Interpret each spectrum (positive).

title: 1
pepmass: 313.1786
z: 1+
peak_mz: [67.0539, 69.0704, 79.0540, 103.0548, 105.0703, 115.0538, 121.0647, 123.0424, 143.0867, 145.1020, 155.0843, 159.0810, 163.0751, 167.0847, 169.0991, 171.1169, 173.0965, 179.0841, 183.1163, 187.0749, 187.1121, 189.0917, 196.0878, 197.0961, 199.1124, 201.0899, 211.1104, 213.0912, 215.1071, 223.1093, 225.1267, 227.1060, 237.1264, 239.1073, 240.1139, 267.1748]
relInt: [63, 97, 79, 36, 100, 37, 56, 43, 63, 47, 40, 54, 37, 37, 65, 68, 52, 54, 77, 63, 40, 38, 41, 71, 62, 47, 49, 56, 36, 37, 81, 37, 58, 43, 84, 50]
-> Ion formula C20H25O3+; adduct and structure open. (p = 1.00). Elutes at 386 s.
Annotated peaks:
  67.0539 C5H7+
  69.0704 C5H9+
  79.0540 C6H7+
  103.0548 C8H7+
  105.0703 C8H9+
  115.0538 C9H7+
  121.0647 C8H9O+
  145.1020 C11H13+
  159.0810 C11H11O+
  163.0751 C10H11O2+
  167.0847 C13H11+
  171.1169 C13H15+
  173.0965 C12H13O+
  183.1163 C14H15+
  187.0749 C12H11O2+
  187.1121 C13H15O+
  189.0917 C12H13O2+
  196.0878 C14H12O+•
  197.0961 C14H13O+
  199.1124 C14H15O+
  213.0912 C14H13O2+
  215.1071 C14H15O2+ loss of C6H10O
  225.1267 C16H17O+ loss of C4H8O2
  227.1060 C15H15O2+ loss of C5H10O
  237.1264 C17H17O+ loss of C3H8O2
  239.1073 C16H15O2+ loss of C4H10O
  240.1139 C16H16O2+•
  267.1748 C19H23O+ loss of CH2O2

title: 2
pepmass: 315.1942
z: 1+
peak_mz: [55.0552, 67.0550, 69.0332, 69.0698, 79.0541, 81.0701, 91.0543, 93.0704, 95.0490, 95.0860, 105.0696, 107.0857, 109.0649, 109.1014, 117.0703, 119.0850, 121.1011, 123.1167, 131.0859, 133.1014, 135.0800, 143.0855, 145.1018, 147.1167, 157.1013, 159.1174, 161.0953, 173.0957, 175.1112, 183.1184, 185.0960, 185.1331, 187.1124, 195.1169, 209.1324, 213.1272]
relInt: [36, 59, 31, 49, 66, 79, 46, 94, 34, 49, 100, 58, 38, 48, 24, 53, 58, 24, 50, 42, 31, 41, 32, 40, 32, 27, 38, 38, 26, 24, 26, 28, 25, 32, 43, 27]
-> Tentative composition C20H27O3+. (p = 0.73). Elutes at 386 s.
Annotated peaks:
  55.0552 C4H7+
  67.0550 C5H7+
  69.0332 C4H5O+
  69.0698 C5H9+
  79.0541 C6H7+
  81.0701 C6H9+
  91.0543 C7H7+
  93.0704 C7H9+
  95.0490 C6H7O+
  95.0860 C7H11+
  105.0696 C8H9+
  107.0857 C8H11+
  109.0649 C7H9O+
  109.1014 C8H13+
  117.0703 C9H9+
  119.0850 C9H11+
  121.1011 C9H13+
  123.1167 C9H15+
  131.0859 C10H11+
  133.1014 C10H13+
  135.0800 C9H11O+
  143.0855 C11H11+
  145.1018 C11H13+
  147.1167 C11H15+
  157.1013 C12H13+
  159.1174 C12H15+
  161.0953 C11H13O+
  173.0957 C12H13O+
  175.1112 C12H15O+
  185.0960 C13H13O+
  185.1331 C14H17+
  187.1124 C13H15O+
  195.1169 C15H15+
  209.1324 C16H17+
  213.1272 C15H17O+

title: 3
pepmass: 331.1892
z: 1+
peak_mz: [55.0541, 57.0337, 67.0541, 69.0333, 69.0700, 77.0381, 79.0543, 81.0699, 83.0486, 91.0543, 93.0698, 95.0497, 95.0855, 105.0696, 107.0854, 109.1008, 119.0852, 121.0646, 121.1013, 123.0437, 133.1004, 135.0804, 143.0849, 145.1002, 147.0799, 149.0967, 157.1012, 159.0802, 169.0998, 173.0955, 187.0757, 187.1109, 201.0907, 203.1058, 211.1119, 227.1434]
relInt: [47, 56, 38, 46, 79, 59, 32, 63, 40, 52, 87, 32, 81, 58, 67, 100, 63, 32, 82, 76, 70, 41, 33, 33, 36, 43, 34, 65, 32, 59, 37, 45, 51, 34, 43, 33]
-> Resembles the [M+H]+ spectrum of 9-hydroxy-1,4a-dimethyl-7-propan-2-yl-2,3,4,9,10,10a-hexahydrophenanthrene-1-carboxylic acid (CC(C)c1ccc2c(c1)C(O)CC1C(C)(C(=O)O)CCCC21C, m/z 317.2111); the precursor differs by +O -H2. Likely C20H26O4, observed as [M+H]+. Treat the relationship as a lead only. Elutes at 390 s.
Annotated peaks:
  55.0541 C4H7+
  67.0541 C5H7+
  69.0333 C4H5O+
  69.0700 C5H9+
  79.0543 C6H7+
  81.0699 C6H9+
  83.0486 C5H7O+
  91.0543 C7H7+
  93.0698 C7H9+
  95.0497 C6H7O+
  95.0855 C7H11+
  105.0696 C8H9+
  107.0854 C8H11+
  109.1008 C8H13+
  119.0852 C9H11+
  121.0646 C8H9O+
  121.1013 C9H13+
  133.1004 C10H13+
  135.0804 C9H11O+
  143.0849 C11H11+
  147.0799 C10H11O+
  149.0967 C10H13O+
  157.1012 C12H13+
  159.0802 C11H11O+
  173.0955 C12H13O+
  187.0757 C12H11O2+
  187.1109 C13H15O+
  201.0907 C13H13O2+
  203.1058 C13H15O2+
  211.1119 C15H15O+

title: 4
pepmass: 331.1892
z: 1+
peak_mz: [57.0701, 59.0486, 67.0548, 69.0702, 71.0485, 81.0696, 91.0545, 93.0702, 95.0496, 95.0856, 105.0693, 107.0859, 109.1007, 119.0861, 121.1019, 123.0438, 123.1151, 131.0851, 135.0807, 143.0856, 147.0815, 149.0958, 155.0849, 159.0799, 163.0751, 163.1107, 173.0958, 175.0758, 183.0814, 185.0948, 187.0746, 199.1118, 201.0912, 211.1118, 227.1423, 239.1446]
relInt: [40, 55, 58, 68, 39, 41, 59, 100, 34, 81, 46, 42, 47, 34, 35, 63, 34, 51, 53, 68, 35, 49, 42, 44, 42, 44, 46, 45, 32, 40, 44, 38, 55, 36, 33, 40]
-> Likely formula C20H26O4 ([M+H]+, ion C20H27O4+). (p = 0.83). Elutes at 384 s.
Annotated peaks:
  57.0701 C4H9+
  59.0486 C3H7O+
  67.0548 C5H7+
  69.0702 C5H9+
  71.0485 C4H7O+
  81.0696 C6H9+
  91.0545 C7H7+
  93.0702 C7H9+
  95.0496 C6H7O+
  95.0856 C7H11+
  105.0693 C8H9+
  107.0859 C8H11+
  109.1007 C8H13+
  119.0861 C9H11+
  121.1019 C9H13+
  123.0438 C7H7O2+
  131.0851 C10H11+
  135.0807 C9H11O+
  143.0856 C11H11+
  147.0815 C10H11O+
  149.0958 C10H13O+
  155.0849 C12H11+
  159.0799 C11H11O+
  163.0751 C10H11O2+
  173.0958 C12H13O+
  175.0758 C11H11O2+
  183.0814 C13H11O+
  187.0746 C12H11O2+
  199.1118 C14H15O+
  201.0912 C13H13O2+
  211.1118 C15H15O+
  227.1423 C16H19O+

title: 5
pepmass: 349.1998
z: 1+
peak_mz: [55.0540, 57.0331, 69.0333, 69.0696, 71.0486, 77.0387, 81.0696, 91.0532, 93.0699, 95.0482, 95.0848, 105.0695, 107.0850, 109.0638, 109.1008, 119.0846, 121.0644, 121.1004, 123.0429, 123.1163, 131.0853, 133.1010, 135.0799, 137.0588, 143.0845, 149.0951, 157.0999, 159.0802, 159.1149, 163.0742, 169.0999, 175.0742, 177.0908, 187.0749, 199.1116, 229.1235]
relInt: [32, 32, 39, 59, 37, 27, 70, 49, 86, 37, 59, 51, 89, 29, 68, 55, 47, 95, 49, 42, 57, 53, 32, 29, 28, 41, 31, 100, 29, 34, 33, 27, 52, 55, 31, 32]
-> Likely formula C20H28O5 ([M+H]+, ion C20H29O5+). (p = 0.92). Elutes at 392 s.
Annotated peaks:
  55.0540 C4H7+
  57.0331 C3H5O+
  69.0333 C4H5O+
  69.0696 C5H9+
  71.0486 C4H7O+
  77.0387 C6H5+
  81.0696 C6H9+
  93.0699 C7H9+
  95.0482 C6H7O+
  95.0848 C7H11+
  105.0695 C8H9+
  107.0850 C8H11+
  109.1008 C8H13+
  121.0644 C8H9O+
  121.1004 C9H13+
  123.1163 C9H15+
  131.0853 C10H11+
  133.1010 C10H13+
  135.0799 C9H11O+
  159.0802 C11H11O+
  177.0908 C11H13O2+
  187.0749 C12H11O2+
  199.1116 C14H15O+

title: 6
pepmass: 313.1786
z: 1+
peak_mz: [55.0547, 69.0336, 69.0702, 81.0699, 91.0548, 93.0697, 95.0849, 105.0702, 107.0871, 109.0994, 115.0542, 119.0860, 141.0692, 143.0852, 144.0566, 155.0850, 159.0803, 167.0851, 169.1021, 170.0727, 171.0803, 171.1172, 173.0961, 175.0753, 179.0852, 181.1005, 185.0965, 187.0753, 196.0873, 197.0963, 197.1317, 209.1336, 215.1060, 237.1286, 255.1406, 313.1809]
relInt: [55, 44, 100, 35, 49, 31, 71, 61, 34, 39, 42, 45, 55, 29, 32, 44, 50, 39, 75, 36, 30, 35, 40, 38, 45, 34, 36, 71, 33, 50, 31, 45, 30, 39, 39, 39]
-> Ion formula C20H25O3+; adduct and structure open. (p = 0.99). Elutes at 389 s.
Annotated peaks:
  55.0547 C4H7+
  69.0336 C4H5O+
  69.0702 C5H9+
  81.0699 C6H9+
  91.0548 C7H7+
  93.0697 C7H9+
  95.0849 C7H11+
  105.0702 C8H9+
  115.0542 C9H7+
  119.0860 C9H11+
  141.0692 C11H9+
  143.0852 C11H11+
  144.0566 C10H8O+•
  155.0850 C12H11+
  159.0803 C11H11O+
  167.0851 C13H11+
  169.1021 C13H13+
  170.0727 C12H10O+•
  171.0803 C12H11O+
  171.1172 C13H15+
  173.0961 C12H13O+
  175.0753 C11H11O2+
  179.0852 C14H11+
  181.1005 C14H13+
  185.0965 C13H13O+
  187.0753 C12H11O2+
  197.0963 C14H13O+
  197.1317 C15H17+
  209.1336 C16H17+
  215.1060 C14H15O2+ loss of C6H10O
  237.1286 C17H17O+ loss of C3H8O2
  313.1809 C20H25O3+ precursor

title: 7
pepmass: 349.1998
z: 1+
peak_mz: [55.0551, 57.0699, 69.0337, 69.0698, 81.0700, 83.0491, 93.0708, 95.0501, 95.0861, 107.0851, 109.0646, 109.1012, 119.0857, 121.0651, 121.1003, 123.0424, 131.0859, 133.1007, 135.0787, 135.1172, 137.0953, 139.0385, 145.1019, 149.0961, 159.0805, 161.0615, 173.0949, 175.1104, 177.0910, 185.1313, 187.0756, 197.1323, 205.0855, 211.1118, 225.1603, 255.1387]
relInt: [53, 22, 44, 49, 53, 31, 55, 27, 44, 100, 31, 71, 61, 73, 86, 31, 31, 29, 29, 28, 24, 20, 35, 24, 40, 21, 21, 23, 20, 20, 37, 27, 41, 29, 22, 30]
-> Likely formula C20H28O5 ([M+H]+, ion C20H29O5+). (p = 0.91). Elutes at 387 s.
Annotated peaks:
  55.0551 C4H7+
  57.0699 C4H9+
  69.0337 C4H5O+
  69.0698 C5H9+
  81.0700 C6H9+
  83.0491 C5H7O+
  93.0708 C7H9+
  95.0501 C6H7O+
  95.0861 C7H11+
  107.0851 C8H11+
  109.0646 C7H9O+
  109.1012 C8H13+
  119.0857 C9H11+
  121.0651 C8H9O+
  121.1003 C9H13+
  131.0859 C10H11+
  133.1007 C10H13+
  135.1172 C10H15+
  137.0953 C9H13O+
  139.0385 C7H7O3+
  145.1019 C11H13+
  149.0961 C10H13O+
  159.0805 C11H11O+
  177.0910 C11H13O2+
  187.0756 C12H11O2+
  197.1323 C15H17+
  205.0855 C12H13O3+
  255.1387 C17H19O2+ loss of C3H10O3

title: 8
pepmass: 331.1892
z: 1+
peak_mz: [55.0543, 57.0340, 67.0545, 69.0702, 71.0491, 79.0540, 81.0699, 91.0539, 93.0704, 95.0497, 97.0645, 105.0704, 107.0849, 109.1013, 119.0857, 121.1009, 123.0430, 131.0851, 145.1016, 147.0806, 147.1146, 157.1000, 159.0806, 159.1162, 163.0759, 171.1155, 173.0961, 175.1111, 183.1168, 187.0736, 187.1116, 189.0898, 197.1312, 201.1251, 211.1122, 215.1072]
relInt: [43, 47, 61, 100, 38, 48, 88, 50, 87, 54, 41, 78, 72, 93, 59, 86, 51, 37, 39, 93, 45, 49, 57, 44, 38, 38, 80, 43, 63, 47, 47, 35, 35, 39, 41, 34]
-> Likely formula C20H26O4 ([M+H]+, ion C20H27O4+). (p = 0.83). Elutes at 387 s.
Possible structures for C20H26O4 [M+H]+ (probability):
  Jolkinolide B, CC1=C2C3OC34CCC3C(C)(C)CCCC3(C)C4C3OC23OC1=O: 8%
  CC1=CC23OC2C(C)CC3C(=O)C2(C)C(=O)CC(C)(C)C2CC1=O: 4%
  Sarcostolide C, CC1=CC(=O)CC2=CC(OC2=O)C(C(C)C)CC(=O)C(C)=CCC1: 4%
  other: 84%
Annotated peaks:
  55.0543 C4H7+
  57.0340 C3H5O+
  67.0545 C5H7+
  69.0702 C5H9+
  71.0491 C4H7O+
  79.0540 C6H7+
  81.0699 C6H9+
  91.0539 C7H7+
  93.0704 C7H9+
  95.0497 C6H7O+
  97.0645 C6H9O+
  105.0704 C8H9+
  107.0849 C8H11+
  109.1013 C8H13+
  119.0857 C9H11+
  121.1009 C9H13+
  131.0851 C10H11+
  145.1016 C11H13+
  147.0806 C10H11O+
  159.0806 C11H11O+
  159.1162 C12H15+
  163.0759 C10H11O2+
  173.0961 C12H13O+
  175.1111 C12H15O+
  183.1168 C14H15+
  187.1116 C13H15O+
  211.1122 C15H15O+
  215.1072 C14H15O2+

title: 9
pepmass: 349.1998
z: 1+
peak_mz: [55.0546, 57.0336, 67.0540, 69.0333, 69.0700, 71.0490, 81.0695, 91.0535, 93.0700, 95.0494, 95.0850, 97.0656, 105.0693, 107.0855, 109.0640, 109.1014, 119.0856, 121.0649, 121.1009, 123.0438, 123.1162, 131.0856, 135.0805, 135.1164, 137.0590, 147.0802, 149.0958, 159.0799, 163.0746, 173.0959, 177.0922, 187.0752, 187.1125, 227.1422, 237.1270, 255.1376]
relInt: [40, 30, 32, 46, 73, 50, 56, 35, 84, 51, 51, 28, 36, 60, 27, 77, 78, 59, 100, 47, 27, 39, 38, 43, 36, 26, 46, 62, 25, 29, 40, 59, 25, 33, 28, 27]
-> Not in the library, but it fragments like 7-ethenyl-1,4a,7-trimethyl-6-oxo-2,3,4,8,8a,9,10,10a-octahydrophenanthrene-1-carboxylic acid (C=CC1(C)CC2CCC3C(C)(C(=O)O)CCCC3(C)C2=CC1=O) offset by +31.9898 = +O2. Likely C20H28O5, observed as [M+H]+. The formula is firmer than the structure. Elutes at 390 s.
Annotated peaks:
  55.0546 C4H7+
  67.0540 C5H7+
  69.0333 C4H5O+
  69.0700 C5H9+
  81.0695 C6H9+
  91.0535 C7H7+
  93.0700 C7H9+
  95.0494 C6H7O+
  95.0850 C7H11+
  105.0693 C8H9+
  107.0855 C8H11+
  109.0640 C7H9O+
  109.1014 C8H13+
  119.0856 C9H11+
  121.0649 C8H9O+
  121.1009 C9H13+
  123.0438 C7H7O2+
  123.1162 C9H15+
  131.0856 C10H11+
  135.0805 C9H11O+
  135.1164 C10H15+
  137.0590 C8H9O2+
  147.0802 C10H11O+
  149.0958 C10H13O+
  163.0746 C10H11O2+
  187.0752 C12H11O2+

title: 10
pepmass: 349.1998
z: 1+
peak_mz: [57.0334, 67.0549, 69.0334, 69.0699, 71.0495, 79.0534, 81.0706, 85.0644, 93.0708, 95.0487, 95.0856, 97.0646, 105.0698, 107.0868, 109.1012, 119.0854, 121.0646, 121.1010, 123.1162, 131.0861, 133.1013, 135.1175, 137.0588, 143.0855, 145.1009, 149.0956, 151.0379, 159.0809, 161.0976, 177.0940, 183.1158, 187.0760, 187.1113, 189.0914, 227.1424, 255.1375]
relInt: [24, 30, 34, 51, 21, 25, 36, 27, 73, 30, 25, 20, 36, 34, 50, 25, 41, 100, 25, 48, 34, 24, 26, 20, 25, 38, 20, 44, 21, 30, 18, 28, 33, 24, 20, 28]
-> Likely formula C20H28O5 ([M+H]+, ion C20H29O5+). (p = 0.92). Elutes at 386 s.
Annotated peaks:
  57.0334 C3H5O+
  67.0549 C5H7+
  69.0334 C4H5O+
  69.0699 C5H9+
  71.0495 C4H7O+
  79.0534 C6H7+
  81.0706 C6H9+
  85.0644 C5H9O+
  93.0708 C7H9+
  95.0487 C6H7O+
  95.0856 C7H11+
  97.0646 C6H9O+
  105.0698 C8H9+
  109.1012 C8H13+
  119.0854 C9H11+
  121.0646 C8H9O+
  121.1010 C9H13+
  123.1162 C9H15+
  131.0861 C10H11+
  133.1013 C10H13+
  135.1175 C10H15+
  137.0588 C8H9O2+
  143.0855 C11H11+
  145.1009 C11H13+
  149.0956 C10H13O+
  159.0809 C11H11O+
  187.0760 C12H11O2+
  187.1113 C13H15O+
  189.0914 C12H13O2+
  227.1424 C16H19O+
  255.1375 C17H19O2+ loss of C3H10O3

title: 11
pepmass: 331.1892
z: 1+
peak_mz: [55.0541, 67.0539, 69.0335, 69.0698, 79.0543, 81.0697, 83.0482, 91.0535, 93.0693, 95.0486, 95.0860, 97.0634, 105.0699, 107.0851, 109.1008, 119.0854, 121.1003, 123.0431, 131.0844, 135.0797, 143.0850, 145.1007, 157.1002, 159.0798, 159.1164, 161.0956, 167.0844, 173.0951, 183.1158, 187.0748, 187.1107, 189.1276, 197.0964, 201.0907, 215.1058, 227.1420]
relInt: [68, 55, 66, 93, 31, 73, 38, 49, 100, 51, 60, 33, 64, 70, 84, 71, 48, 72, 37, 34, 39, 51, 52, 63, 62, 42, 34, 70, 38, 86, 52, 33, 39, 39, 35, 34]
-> Ion formula C20H27O4+; adduct and structure open. (p = 0.94). Elutes at 392 s.
Annotated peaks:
  55.0541 C4H7+
  67.0539 C5H7+
  69.0335 C4H5O+
  69.0698 C5H9+
  79.0543 C6H7+
  81.0697 C6H9+
  83.0482 C5H7O+
  91.0535 C7H7+
  93.0693 C7H9+
  95.0486 C6H7O+
  95.0860 C7H11+
  105.0699 C8H9+
  107.0851 C8H11+
  109.1008 C8H13+
  119.0854 C9H11+
  121.1003 C9H13+
  135.0797 C9H11O+
  143.0850 C11H11+
  145.1007 C11H13+
  159.0798 C11H11O+
  159.1164 C12H15+
  161.0956 C11H13O+
  187.0748 C12H11O2+
  189.1276 C13H17O+
  197.0964 C14H13O+
  201.0907 C13H13O2+
  215.1058 C14H15O2+

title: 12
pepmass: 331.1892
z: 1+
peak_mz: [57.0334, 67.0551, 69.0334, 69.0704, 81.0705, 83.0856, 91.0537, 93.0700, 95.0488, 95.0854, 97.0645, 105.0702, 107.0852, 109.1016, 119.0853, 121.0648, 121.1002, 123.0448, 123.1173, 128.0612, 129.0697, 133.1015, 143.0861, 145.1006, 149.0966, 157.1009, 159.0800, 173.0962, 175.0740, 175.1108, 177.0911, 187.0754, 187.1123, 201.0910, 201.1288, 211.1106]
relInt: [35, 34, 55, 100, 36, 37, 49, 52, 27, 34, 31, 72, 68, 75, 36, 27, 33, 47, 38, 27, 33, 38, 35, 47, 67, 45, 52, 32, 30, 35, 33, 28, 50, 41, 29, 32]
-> Likely formula C20H26O4 ([M+H]+, ion C20H27O4+). (p = 0.83). Elutes at 386 s.
Annotated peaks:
  57.0334 C3H5O+
  67.0551 C5H7+
  69.0334 C4H5O+
  69.0704 C5H9+
  81.0705 C6H9+
  83.0856 C6H11+
  91.0537 C7H7+
  93.0700 C7H9+
  95.0488 C6H7O+
  95.0854 C7H11+
  97.0645 C6H9O+
  105.0702 C8H9+
  107.0852 C8H11+
  109.1016 C8H13+
  119.0853 C9H11+
  121.0648 C8H9O+
  123.0448 C7H7O2+
  123.1173 C9H15+
  128.0612 C10H8+•
  129.0697 C10H9+
  133.1015 C10H13+
  143.0861 C11H11+
  145.1006 C11H13+
  149.0966 C10H13O+
  157.1009 C12H13+
  159.0800 C11H11O+
  173.0962 C12H13O+
  177.0911 C11H13O2+
  187.0754 C12H11O2+
  187.1123 C13H15O+
  201.0910 C13H13O2+

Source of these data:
Species: Sandwithia guyanensis
Mass spectrometer: 6520 Quadrupole Time-of-Flight LC/MS
Preparation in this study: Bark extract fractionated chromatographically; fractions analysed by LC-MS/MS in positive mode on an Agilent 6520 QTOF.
Fraction: F14
Material: bark
Data set: Sandwithia guyanensis extract and fractions
MassIVE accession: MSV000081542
